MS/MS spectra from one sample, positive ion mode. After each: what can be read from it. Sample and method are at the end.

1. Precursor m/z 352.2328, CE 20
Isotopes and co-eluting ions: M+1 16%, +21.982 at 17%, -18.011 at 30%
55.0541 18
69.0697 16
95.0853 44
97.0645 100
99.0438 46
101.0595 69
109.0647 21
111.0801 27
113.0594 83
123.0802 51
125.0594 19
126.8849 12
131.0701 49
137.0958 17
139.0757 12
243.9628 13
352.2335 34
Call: Ion formula C16H34NO7+; adduct and structure open. Confidence 0.98. It comes off at 11.1 min.
Fragment ions: m/z 352.2335 C16H34NO7+ (precursor); m/z 139.0757 C8H11O2+; m/z 137.0958 C9H13O+; m/z 131.0701 C6H11O3+; m/z 125.0594 C7H9O2+; m/z 123.0802 C8H11O+; m/z 113.0594 C6H9O2+; m/z 111.0801 C7H11O+; m/z 109.0647 C7H9O+; m/z 101.0595 C5H9O2+; m/z 99.0438 C5H7O2+; m/z 97.0645 C6H9O+; m/z 95.0853 C7H11+; m/z 69.0697 C5H9+; m/z 55.0541 C4H7+

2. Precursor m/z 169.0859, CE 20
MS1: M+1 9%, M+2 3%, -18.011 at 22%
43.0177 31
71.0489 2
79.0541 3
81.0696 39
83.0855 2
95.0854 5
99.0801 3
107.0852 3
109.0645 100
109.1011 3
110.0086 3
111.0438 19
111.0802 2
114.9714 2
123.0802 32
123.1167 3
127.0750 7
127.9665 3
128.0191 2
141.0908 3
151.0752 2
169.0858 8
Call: Ion formula C9H13O3+; adduct and structure open. Confidence 1.00. It comes off at 10.9 min.
Fragment ions: m/z 169.0858 C9H13O3+ (precursor); m/z 127.0750 C7H11O2+ (loss of C2H2O); m/z 123.0802 C8H11O+ (loss of CH2O2); m/z 111.0438 C6H7O2+ (loss of C3H6O); m/z 109.0645 C7H9O+ (loss of C2H4O2); m/z 95.0854 C7H11+ (loss of C2H2O3); m/z 81.0696 C6H9+ (loss of C3H4O3); m/z 43.0177 C2H3O+

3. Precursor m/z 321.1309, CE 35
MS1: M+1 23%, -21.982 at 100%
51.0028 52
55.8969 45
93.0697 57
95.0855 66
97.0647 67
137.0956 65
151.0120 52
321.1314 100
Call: C15H22NaO6+; most likely C15H22O6 as [M+Na]+. No structure assigned. Another ion of the same compound would help confirm this. Confidence 0.92. It comes off at 11.1 min.
Fragment ions: m/z 321.1314 C15H22NaO6+ (precursor); m/z 137.0956 C9H13O+; m/z 97.0647 C6H9O+; m/z 95.0855 C7H11+; m/z 93.0697 C7H9+

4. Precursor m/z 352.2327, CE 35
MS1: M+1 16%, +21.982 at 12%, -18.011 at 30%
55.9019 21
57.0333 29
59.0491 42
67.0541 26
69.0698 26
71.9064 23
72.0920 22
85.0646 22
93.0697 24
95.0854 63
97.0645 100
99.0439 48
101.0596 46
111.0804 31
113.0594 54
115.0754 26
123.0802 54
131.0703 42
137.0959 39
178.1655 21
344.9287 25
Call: C16H34NO7+; most likely C16H30O7 as [M+NH4]+. No structure assigned. Class: Organooxygen compounds. Confidence 0.91. It comes off at 11.2 min.
Fragment ions: m/z 137.0959 C9H13O+; m/z 131.0703 C6H11O3+; m/z 123.0802 C8H11O+; m/z 115.0754 C6H11O2+; m/z 113.0594 C6H9O2+; m/z 111.0804 C7H11O+; m/z 101.0596 C5H9O2+; m/z 99.0439 C5H7O2+; m/z 97.0645 C6H9O+; m/z 95.0854 C7H11+; m/z 93.0697 C7H9+; m/z 85.0646 C5H9O+; m/z 69.0698 C5H9+; m/z 67.0541 C5H7+; m/z 59.0491 C3H7O+; m/z 57.0333 C3H5O+

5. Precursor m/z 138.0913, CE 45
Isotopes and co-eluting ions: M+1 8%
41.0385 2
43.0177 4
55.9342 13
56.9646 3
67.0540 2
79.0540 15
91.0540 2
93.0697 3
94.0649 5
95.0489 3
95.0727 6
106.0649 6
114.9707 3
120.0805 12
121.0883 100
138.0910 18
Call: Ion formula C8H12NO+; adduct and structure open. Confidence 1.00. It comes off at 10.9 min.
Fragment ions: m/z 138.0910 C8H12NO+ (precursor); m/z 121.0883 C8H11N+•; m/z 120.0805 C8H10N+ (loss of H2O); m/z 106.0649 C7H8N+ (loss of CH4O); m/z 94.0649 C6H8N+ (loss of C2H4O); m/z 79.0540 C6H7+ (loss of C2H5NO); m/z 43.0177 C2H3O+ (loss of C6H9N)
Ranked candidates: 17% 2,4,6-Trimethylpyridine 1-oxide, Cc1cc(C)[n+]([O-])c(C)c1 as [M+H]+; 6% 1-hydroxy-2,3,6-trimethylpyridin-1-ium, Cc1ccc(C)[n+](O)c1C as [M]+; 77% something else

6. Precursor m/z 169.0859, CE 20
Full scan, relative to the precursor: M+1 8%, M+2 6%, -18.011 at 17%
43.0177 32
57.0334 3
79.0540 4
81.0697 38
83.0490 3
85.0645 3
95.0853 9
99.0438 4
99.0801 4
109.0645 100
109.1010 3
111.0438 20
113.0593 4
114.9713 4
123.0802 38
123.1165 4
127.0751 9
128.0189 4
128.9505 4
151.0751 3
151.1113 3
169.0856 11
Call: Ion formula C9H13O3+; adduct and structure open. Confidence 1.00. It comes off at 11.1 min.
Fragment ions: m/z 169.0856 C9H13O3+ (precursor); m/z 127.0751 C7H11O2+ (loss of C2H2O); m/z 123.0802 C8H11O+ (loss of CH2O2); m/z 111.0438 C6H7O2+ (loss of C3H6O); m/z 109.0645 C7H9O+ (loss of C2H4O2); m/z 95.0853 C7H11+ (loss of C2H2O3); m/z 81.0697 C6H9+ (loss of C3H4O3); m/z 43.0177 C2H3O+

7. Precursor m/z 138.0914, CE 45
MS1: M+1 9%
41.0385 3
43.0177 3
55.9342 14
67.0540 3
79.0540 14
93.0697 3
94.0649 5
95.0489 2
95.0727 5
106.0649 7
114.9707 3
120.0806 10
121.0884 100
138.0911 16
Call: Ion formula C8H12NO+; adduct and structure open. Confidence 1.00. It comes off at 11.1 min.
Fragment ions: m/z 138.0911 C8H12NO+ (precursor); m/z 121.0884 C8H11N+•; m/z 120.0806 C8H10N+ (loss of H2O); m/z 106.0649 C7H8N+ (loss of CH4O); m/z 94.0649 C6H8N+ (loss of C2H4O); m/z 79.0540 C6H7+ (loss of C2H5NO)
Ranked candidates: 17% 2,4,6-Trimethylpyridine 1-oxide, Cc1cc(C)[n+]([O-])c(C)c1 as [M+H]+; 6% 1-hydroxy-2,3,6-trimethylpyridin-1-ium, Cc1ccc(C)[n+](O)c1C as [M]+; 77% something else

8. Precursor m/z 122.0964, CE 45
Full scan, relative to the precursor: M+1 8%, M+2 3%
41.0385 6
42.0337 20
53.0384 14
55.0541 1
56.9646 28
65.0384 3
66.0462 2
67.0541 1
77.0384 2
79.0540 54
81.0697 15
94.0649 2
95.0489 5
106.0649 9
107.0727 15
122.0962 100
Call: C8H12N+; most likely C8H11N as [M+H]+. No structure assigned. Class: Pyridines and derivatives. Confidence 0.98. It comes off at 10.9 min.
Fragment ions: m/z 122.0962 C8H12N+ (precursor); m/z 107.0727 C7H9N+•; m/z 106.0649 C7H8N+ (loss of CH4); m/z 81.0697 C6H9+ (loss of C2H3N); m/z 79.0540 C6H7+ (loss of C2H5N); m/z 77.0384 C6H5+ (loss of C2H7N); m/z 65.0384 C5H5+ (loss of C3H7N); m/z 53.0384 C4H5+ (loss of C4H7N); m/z 42.0337 C2H4N+ (loss of C6H8); m/z 41.0385 C3H5+ (loss of C5H7N)
Ranked candidates for C8H11N [M+H]+: 57% 2,4,6-Trimethylpyridine, Cc1cc(C)nc(C)c1; 5% 2,3,6-trimethylpyridine, Cc1ccc(C)c(C)n1; 38% something else

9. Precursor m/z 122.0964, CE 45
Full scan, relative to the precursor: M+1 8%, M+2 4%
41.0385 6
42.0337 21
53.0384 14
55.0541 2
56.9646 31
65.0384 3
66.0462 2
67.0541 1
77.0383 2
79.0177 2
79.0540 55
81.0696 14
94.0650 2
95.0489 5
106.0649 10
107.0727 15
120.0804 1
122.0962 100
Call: C8H12N+; most likely C8H11N as [M+H]+. No structure assigned. Class: Pyridines and derivatives. Confidence 0.98. It comes off at 10.9 min.
Fragment ions: m/z 122.0962 C8H12N+ (precursor); m/z 107.0727 C7H9N+•; m/z 106.0649 C7H8N+ (loss of CH4); m/z 81.0696 C6H9+ (loss of C2H3N); m/z 79.0540 C6H7+ (loss of C2H5N); m/z 77.0383 C6H5+ (loss of C2H7N); m/z 65.0384 C5H5+ (loss of C3H7N); m/z 53.0384 C4H5+ (loss of C4H7N); m/z 42.0337 C2H4N+ (loss of C6H8); m/z 41.0385 C3H5+ (loss of C5H7N)
Ranked candidates for C8H11N [M+H]+: 57% 2,4,6-Trimethylpyridine, Cc1cc(C)nc(C)c1; 5% 2,3,6-trimethylpyridine, Cc1ccc(C)c(C)n1; 38% something else

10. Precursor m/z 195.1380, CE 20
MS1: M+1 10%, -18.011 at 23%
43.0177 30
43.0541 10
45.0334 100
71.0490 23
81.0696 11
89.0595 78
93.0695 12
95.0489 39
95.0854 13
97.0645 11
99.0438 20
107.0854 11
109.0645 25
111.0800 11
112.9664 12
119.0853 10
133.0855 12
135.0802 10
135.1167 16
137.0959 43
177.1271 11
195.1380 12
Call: C12H19O2+; most likely C12H18O2 as [M+H]+. No structure assigned. Confidence 0.91. It comes off at 10.9 min.
Fragment ions: m/z 195.1380 C12H19O2+ (precursor); m/z 177.1271 C12H17O+ (loss of H2O); m/z 137.0959 C9H13O+ (loss of C3H6O); m/z 135.1167 C10H15+ (loss of C2H4O2); m/z 135.0802 C9H11O+ (loss of C3H8O); m/z 119.0853 C9H11+ (loss of C3H8O2); m/z 111.0800 C7H11O+ (loss of C5H8O); m/z 109.0645 C7H9O+ (loss of C5H10O); m/z 107.0854 C8H11+ (loss of C4H8O2); m/z 99.0438 C5H7O2+ (loss of C7H12); m/z 97.0645 C6H9O+ (loss of C6H10O); m/z 95.0854 C7H11+; m/z 95.0489 C6H7O+; m/z 93.0695 C7H9+; m/z 81.0696 C6H9+; m/z 71.0490 C4H7O+; m/z 45.0334 C2H5O+; m/z 43.0541 C3H7+; m/z 43.0177 C2H3O+

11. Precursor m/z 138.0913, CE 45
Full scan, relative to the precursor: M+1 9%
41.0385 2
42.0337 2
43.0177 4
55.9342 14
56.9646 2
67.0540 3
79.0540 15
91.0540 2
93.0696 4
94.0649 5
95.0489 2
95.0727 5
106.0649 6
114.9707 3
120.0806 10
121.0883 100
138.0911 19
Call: Ion formula C8H12NO+; adduct and structure open. Confidence 1.00. It comes off at 11.0 min.
Fragment ions: m/z 138.0911 C8H12NO+ (precursor); m/z 121.0883 C8H11N+•; m/z 120.0806 C8H10N+ (loss of H2O); m/z 106.0649 C7H8N+ (loss of CH4O); m/z 94.0649 C6H8N+ (loss of C2H4O); m/z 79.0540 C6H7+ (loss of C2H5NO)
Ranked candidates: 17% 2,4,6-Trimethylpyridine 1-oxide, Cc1cc(C)[n+]([O-])c(C)c1 as [M+H]+; 6% 1-hydroxy-2,3,6-trimethylpyridin-1-ium, Cc1ccc(C)[n+](O)c1C as [M]+; 77% something else

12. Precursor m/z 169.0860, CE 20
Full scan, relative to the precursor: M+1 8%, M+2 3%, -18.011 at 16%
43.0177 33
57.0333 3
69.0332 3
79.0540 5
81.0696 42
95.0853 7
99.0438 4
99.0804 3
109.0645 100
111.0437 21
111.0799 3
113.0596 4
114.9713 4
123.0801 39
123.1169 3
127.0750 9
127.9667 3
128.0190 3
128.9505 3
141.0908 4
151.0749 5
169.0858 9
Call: Ion formula C9H13O3+; adduct and structure open. Confidence 1.00. It comes off at 11.0 min.
Fragment ions: m/z 169.0858 C9H13O3+ (precursor); m/z 151.0749 C9H11O2+ (loss of H2O); m/z 127.0750 C7H11O2+ (loss of C2H2O); m/z 123.0801 C8H11O+ (loss of CH2O2); m/z 111.0437 C6H7O2+ (loss of C3H6O); m/z 109.0645 C7H9O+ (loss of C2H4O2); m/z 99.0438 C5H7O2+ (loss of C4H6O); m/z 95.0853 C7H11+ (loss of C2H2O3); m/z 81.0696 C6H9+ (loss of C3H4O3); m/z 79.0540 C6H7+ (loss of C3H6O3); m/z 43.0177 C2H3O+

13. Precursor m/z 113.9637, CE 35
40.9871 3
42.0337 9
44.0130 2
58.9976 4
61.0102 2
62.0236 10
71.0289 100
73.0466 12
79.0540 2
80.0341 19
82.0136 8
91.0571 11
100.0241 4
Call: No confident match or formula. It comes off at 10.9 min.

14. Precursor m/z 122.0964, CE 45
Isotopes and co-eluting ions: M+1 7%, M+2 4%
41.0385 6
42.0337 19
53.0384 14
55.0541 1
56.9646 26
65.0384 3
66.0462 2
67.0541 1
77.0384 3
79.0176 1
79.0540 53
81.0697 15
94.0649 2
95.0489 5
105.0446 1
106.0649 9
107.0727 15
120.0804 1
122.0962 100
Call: C8H12N+; most likely C8H11N as [M+H]+. No structure assigned. Class: Pyridines and derivatives. Confidence 0.98. It comes off at 11.0 min.
Fragment ions: m/z 122.0962 C8H12N+ (precursor); m/z 107.0727 C7H9N+•; m/z 106.0649 C7H8N+ (loss of CH4); m/z 81.0697 C6H9+ (loss of C2H3N); m/z 79.0540 C6H7+ (loss of C2H5N); m/z 77.0384 C6H5+ (loss of C2H7N); m/z 65.0384 C5H5+ (loss of C3H7N); m/z 53.0384 C4H5+ (loss of C4H7N); m/z 42.0337 C2H4N+ (loss of C6H8); m/z 41.0385 C3H5+ (loss of C5H7N)
Ranked candidates for C8H11N [M+H]+: 57% 2,4,6-Trimethylpyridine, Cc1cc(C)nc(C)c1; 5% 2,3,6-trimethylpyridine, Cc1ccc(C)c(C)n1; 38% something else

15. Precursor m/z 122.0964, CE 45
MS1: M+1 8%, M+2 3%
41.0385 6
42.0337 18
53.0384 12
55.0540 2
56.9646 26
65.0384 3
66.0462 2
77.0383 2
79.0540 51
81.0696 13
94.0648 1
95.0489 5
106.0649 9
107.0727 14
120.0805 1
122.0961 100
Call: C8H12N+; most likely C8H11N as [M+H]+. No structure assigned. Class: Pyridines and derivatives. Confidence 0.98. It comes off at 11.1 min.
Fragment ions: m/z 122.0961 C8H12N+ (precursor); m/z 107.0727 C7H9N+•; m/z 106.0649 C7H8N+ (loss of CH4); m/z 81.0696 C6H9+ (loss of C2H3N); m/z 79.0540 C6H7+ (loss of C2H5N); m/z 77.0383 C6H5+ (loss of C2H7N); m/z 65.0384 C5H5+ (loss of C3H7N); m/z 53.0384 C4H5+ (loss of C4H7N); m/z 42.0337 C2H4N+ (loss of C6H8); m/z 41.0385 C3H5+ (loss of C5H7N)
Ranked candidates for C8H11N [M+H]+: 57% 2,4,6-Trimethylpyridine, Cc1cc(C)nc(C)c1; 5% 2,3,6-trimethylpyridine, Cc1ccc(C)c(C)n1; 38% something else

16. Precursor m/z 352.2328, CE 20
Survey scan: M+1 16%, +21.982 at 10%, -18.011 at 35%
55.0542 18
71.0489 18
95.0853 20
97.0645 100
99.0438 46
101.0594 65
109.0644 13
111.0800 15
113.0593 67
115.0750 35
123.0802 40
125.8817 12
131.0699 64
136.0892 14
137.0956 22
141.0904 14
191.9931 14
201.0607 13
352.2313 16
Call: Ion formula C16H34NO7+; adduct and structure open. Confidence 0.98. It comes off at 11.0 min.
Fragment ions: m/z 352.2313 C16H34NO7+ (precursor); m/z 141.0904 C8H13O2+; m/z 137.0956 C9H13O+; m/z 131.0699 C6H11O3+; m/z 123.0802 C8H11O+; m/z 115.0750 C6H11O2+; m/z 113.0593 C6H9O2+; m/z 111.0800 C7H11O+; m/z 109.0644 C7H9O+; m/z 101.0594 C5H9O2+; m/z 99.0438 C5H7O2+; m/z 97.0645 C6H9O+; m/z 95.0853 C7H11+; m/z 71.0489 C4H7O+; m/z 55.0542 C4H7+

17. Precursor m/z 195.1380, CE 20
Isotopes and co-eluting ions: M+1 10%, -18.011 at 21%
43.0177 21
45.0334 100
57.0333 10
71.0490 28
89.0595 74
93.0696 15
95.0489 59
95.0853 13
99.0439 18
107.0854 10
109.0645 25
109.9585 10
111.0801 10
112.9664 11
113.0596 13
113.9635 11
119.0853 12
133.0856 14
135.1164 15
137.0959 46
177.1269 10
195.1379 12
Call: C12H19O2+; most likely C12H18O2 as [M+H]+. No structure assigned. Confidence 0.91. It comes off at 11.0 min.
Fragment ions: m/z 195.1379 C12H19O2+ (precursor); m/z 177.1269 C12H17O+ (loss of H2O); m/z 137.0959 C9H13O+ (loss of C3H6O); m/z 135.1164 C10H15+ (loss of C2H4O2); m/z 119.0853 C9H11+ (loss of C3H8O2); m/z 113.0596 C6H9O2+ (loss of C6H10); m/z 111.0801 C7H11O+ (loss of C5H8O); m/z 109.0645 C7H9O+ (loss of C5H10O); m/z 107.0854 C8H11+ (loss of C4H8O2); m/z 99.0439 C5H7O2+ (loss of C7H12); m/z 95.0853 C7H11+; m/z 95.0489 C6H7O+; m/z 93.0696 C7H9+; m/z 71.0490 C4H7O+; m/z 57.0333 C3H5O+; m/z 45.0334 C2H5O+; m/z 43.0177 C2H3O+

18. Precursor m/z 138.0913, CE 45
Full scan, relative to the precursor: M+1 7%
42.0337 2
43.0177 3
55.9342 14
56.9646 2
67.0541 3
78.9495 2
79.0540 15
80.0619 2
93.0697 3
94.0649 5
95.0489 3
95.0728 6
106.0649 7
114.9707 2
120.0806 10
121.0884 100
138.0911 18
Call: Ion formula C8H12NO+; adduct and structure open. Confidence 1.00. It comes off at 10.9 min.
Fragment ions: m/z 138.0911 C8H12NO+ (precursor); m/z 121.0884 C8H11N+•; m/z 120.0806 C8H10N+ (loss of H2O); m/z 106.0649 C7H8N+ (loss of CH4O); m/z 94.0649 C6H8N+ (loss of C2H4O); m/z 79.0540 C6H7+ (loss of C2H5NO)
Ranked candidates: 17% 2,4,6-Trimethylpyridine 1-oxide, Cc1cc(C)[n+]([O-])c(C)c1 as [M+H]+; 6% 1-hydroxy-2,3,6-trimethylpyridin-1-ium, Cc1ccc(C)[n+](O)c1C as [M]+; 77% something else

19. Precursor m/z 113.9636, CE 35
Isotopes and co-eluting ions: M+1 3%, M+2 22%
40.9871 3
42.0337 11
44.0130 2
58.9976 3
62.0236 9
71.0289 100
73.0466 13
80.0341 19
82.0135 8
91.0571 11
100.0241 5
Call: Unassigned. It comes off at 11.0 min.

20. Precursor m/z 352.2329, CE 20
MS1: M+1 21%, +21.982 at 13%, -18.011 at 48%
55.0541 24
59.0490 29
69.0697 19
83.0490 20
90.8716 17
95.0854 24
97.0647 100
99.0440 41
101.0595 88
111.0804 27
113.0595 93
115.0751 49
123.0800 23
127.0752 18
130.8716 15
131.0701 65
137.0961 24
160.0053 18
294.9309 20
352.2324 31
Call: C16H34NO7+; most likely C16H30O7 as [M+NH4]+. No structure assigned. Confidence 0.84. It comes off at 10.9 min.
Fragment ions: m/z 352.2324 C16H34NO7+ (precursor); m/z 137.0961 C9H13O+; m/z 131.0701 C6H11O3+; m/z 127.0752 C7H11O2+; m/z 123.0800 C8H11O+; m/z 115.0751 C6H11O2+; m/z 113.0595 C6H9O2+; m/z 111.0804 C7H11O+; m/z 101.0595 C5H9O2+; m/z 99.0440 C5H7O2+; m/z 97.0647 C6H9O+; m/z 95.0854 C7H11+; m/z 83.0490 C5H7O+; m/z 69.0697 C5H9+; m/z 59.0490 C3H7O+; m/z 55.0541 C4H7+

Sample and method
Organism or sample type: Homo sapiens
Mass spectrometer: Thermo Orbitrap Fusion Lumos Tribrid
Method: reversed-phase positive mode
Material: CAR-T cells
Treatment: rapamycin (mTOR inhibitor)
Health: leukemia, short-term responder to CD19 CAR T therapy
This injection: outcome: Short term responders
Title: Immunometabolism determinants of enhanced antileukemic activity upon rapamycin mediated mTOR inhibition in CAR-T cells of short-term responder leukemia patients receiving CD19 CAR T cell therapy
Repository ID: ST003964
